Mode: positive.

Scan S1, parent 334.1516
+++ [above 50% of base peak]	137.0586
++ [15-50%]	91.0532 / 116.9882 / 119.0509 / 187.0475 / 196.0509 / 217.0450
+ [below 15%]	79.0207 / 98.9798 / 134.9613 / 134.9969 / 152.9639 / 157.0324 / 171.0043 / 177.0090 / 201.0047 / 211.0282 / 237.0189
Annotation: Composition C14H24NO8+; not identified further. Class: Organooxygen compounds. Retention 70 s.
Peaks:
- m/z 91.0532 C7H7+
- m/z 119.0509 C8H7O+
- m/z 137.0586 C8H9O2+ (C6H15NO6 lost)

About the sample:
Instrument: Maxis II HD Bruker q-TOF
Study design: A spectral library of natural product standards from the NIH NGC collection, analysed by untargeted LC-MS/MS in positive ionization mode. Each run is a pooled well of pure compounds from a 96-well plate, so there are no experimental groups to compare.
Run type: standard
Material: 5-(4-methyl-5-oxo-2H-furan-3-yl)pentanoic acid
Study: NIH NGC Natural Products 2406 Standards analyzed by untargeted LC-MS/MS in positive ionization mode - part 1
Keywords: Natural Products, NIH, Standards, Spectral libraries, Pure compounds
